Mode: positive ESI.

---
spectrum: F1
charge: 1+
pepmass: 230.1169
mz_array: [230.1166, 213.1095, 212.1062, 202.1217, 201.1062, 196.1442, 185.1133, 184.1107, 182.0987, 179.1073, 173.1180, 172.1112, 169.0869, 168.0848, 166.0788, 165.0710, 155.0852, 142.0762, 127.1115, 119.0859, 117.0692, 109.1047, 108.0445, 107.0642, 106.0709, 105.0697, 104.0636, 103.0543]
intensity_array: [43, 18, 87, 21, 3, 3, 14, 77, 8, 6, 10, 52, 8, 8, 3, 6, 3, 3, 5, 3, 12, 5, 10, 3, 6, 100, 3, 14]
annotation: ["C14H16NO2+ precursor", null, "C14H14NO+", "C13H16NO+", null, null, null, "C13H14N+", null, null, null, "C12H14N+", null, null, null, null, null, null, null, null, "C9H9+", null, "C6H6NO+", null, null, "C8H9+", null, "C8H7+"]
-> Ion C14H16NO2+, likely [M+H]+ of C14H15NO2; structure open. Eluted at 181 s.
Candidates for C14H15NO2 [M+H]+, with the chance of each: Ganodine, O=Cc1ccc(CO)n1CCc1ccccc1 0.30; O=C(CO)c1cccn1CCc1ccccc1 (in silico) 0.06; none of these 0.64

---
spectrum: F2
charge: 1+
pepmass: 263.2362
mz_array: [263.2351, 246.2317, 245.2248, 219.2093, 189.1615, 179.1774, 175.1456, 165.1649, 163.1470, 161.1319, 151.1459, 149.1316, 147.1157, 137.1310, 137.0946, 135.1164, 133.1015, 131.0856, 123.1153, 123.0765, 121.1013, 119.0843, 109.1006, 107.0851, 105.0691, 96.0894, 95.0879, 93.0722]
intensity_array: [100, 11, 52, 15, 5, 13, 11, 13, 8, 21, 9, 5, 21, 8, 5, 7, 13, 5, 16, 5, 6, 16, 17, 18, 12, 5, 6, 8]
annotation: ["C18H31O+ precursor", null, "C18H29+", "C16H27+", null, null, null, null, "C12H19+", "C12H17+", null, "C11H17+", "C11H15+", null, null, "C10H15+", "C10H13+", "C10H11+", null, null, "C9H13+", "C9H11+", "C8H13+", "C8H11+", "C8H9+", null, null, null]
-> Composition C18H31O+; not identified further. Eluted at 425 s.

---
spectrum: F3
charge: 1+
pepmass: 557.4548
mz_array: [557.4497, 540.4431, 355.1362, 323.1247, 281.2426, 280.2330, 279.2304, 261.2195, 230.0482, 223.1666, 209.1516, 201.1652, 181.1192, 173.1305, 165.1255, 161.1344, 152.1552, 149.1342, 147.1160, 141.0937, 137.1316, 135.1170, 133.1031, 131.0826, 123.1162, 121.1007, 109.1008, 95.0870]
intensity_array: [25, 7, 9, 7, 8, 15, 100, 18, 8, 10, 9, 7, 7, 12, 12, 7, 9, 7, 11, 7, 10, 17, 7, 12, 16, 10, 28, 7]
annotation: ["C36H61O4+ precursor", null, null, null, null, null, "C18H31O2+", "C18H29O+", null, null, null, null, null, null, null, null, null, null, "C11H15+", null, "C10H17+", "C10H15+", null, null, "C9H15+", "C9H13+", "C8H13+", null]
-> Composition C36H61O4+; not identified further. Eluted at 431 s.

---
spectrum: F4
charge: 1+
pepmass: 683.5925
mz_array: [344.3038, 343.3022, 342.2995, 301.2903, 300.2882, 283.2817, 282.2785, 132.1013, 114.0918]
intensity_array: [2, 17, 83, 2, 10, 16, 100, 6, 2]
annotation: [null, null, "C20H40NO3+", null, "C18H38NO2+", null, "C18H36NO+", "C6H14NO2+", null]
-> Composition C40H79N2O6+; not identified further. Eluted at 442 s.

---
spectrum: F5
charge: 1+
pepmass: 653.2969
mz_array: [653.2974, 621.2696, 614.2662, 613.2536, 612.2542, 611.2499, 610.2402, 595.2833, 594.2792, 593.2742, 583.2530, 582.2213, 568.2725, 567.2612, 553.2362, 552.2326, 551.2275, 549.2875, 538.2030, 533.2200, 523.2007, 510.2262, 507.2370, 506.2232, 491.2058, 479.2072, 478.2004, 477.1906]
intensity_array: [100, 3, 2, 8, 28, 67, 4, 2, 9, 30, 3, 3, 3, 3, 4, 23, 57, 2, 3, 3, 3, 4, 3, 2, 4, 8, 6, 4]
annotation: ["C37H41N4O7+ precursor", "C36H37N4O6+", null, null, null, "C34H35N4O7+", null, null, null, "C35H37N4O5+", "C33H35N4O6+", "C33H32N3O7+", null, "C33H35N4O5+", null, null, "C32H31N4O5+", null, null, null, "C35H27N2O3+", "C32H32NO5+", "C31H31N4O3+", null, null, null, "C31H28NO4+", null]
-> Ion C37H41N4O7+, likely [M+H]+ of C37H40N4O7; structure open. Class: Tetrapyrroles and derivatives. Eluted at 460 s.

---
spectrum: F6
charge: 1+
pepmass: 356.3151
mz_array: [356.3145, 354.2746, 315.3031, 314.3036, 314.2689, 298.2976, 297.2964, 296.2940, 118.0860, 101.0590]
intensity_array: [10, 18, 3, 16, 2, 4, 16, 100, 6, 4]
annotation: ["C21H42NO3+ precursor", null, null, "C19H40NO2+", null, null, null, "C19H38NO+", "C5H12NO2+", null]
-> Ion C21H42NO3+, likely [M+H]+ of C21H41NO3; structure open. Eluted at 485 s.

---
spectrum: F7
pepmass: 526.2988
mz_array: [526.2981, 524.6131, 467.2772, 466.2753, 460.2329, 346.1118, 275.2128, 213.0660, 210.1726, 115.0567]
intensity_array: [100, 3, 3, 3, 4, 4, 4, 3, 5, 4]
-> No annotation. Eluted at 529 s.

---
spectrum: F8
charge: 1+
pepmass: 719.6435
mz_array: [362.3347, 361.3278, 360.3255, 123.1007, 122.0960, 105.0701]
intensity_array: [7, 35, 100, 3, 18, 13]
annotation: [null, null, "C24H42NO+", null, "C8H12N+", "C8H9+"]
-> Composition C48H83N2O2+; not identified further. Class: Fatty Acyls. Eluted at 539 s.

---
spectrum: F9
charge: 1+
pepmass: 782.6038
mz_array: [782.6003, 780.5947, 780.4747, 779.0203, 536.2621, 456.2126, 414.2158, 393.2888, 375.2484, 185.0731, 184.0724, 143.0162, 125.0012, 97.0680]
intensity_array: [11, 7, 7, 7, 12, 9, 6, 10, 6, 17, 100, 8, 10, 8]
annotation: [null, null, null, null, null, null, null, null, null, null, "C5H15NO4P+", null, null, null]
-> The ion is best explained as C45H85NO7P+. Eluted at 573 s.

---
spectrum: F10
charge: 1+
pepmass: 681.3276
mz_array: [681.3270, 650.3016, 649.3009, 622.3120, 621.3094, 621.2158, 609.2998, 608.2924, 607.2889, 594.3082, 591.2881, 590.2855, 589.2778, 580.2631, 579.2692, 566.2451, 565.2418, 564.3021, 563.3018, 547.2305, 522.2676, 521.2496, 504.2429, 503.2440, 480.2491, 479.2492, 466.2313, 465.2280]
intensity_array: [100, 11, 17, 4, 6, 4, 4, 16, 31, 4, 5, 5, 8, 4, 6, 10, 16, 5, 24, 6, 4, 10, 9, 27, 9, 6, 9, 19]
annotation: ["C37H42FN8O4+ precursor", null, "C36H38FN8O3+", "C35H40N7O4+", "C35H38FN8O2+", null, null, null, null, "C35H40N5O4+", "C35H36FN6O2+", null, null, null, "C33H35N6O4+", null, null, null, null, null, null, null, null, null, null, null, null, null]
-> Ion C37H42FN8O4+; neutral C37H41FN8O4, RDBE 21; structure open. Eluted at 595 s.

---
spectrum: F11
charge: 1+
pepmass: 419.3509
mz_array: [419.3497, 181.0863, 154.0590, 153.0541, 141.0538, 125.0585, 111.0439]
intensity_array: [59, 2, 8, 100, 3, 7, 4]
annotation: ["C27H47O3+ precursor", null, null, "C8H9O3+", null, "C7H9O2+", null]
-> Ion C27H47O3+, likely [M+H]+ of C27H46O3; structure open. Eluted at 619 s.
Candidates for C27H46O3 [M+H]+, with the chance of each: CCCCCCCCCCCCCCCCCCCCC1=CC(=O)C=C(OC)C1=O (in silico) 0.08; COc1c(O)cc(O)cc1CCC(C)CCCC(C)CCCC(C)CCC=C(C)C 0.04; none of these 0.88

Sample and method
Species: Alcyonacea (coral)
Mass spectrometer: maXis 4G
Preparation in this study: Extracts analysed on a maXis 4G Q-TOF mass spectrometer.
Method: maXis 4G, LC-MS/MS
Material: coral extract
Data set: SIO coral
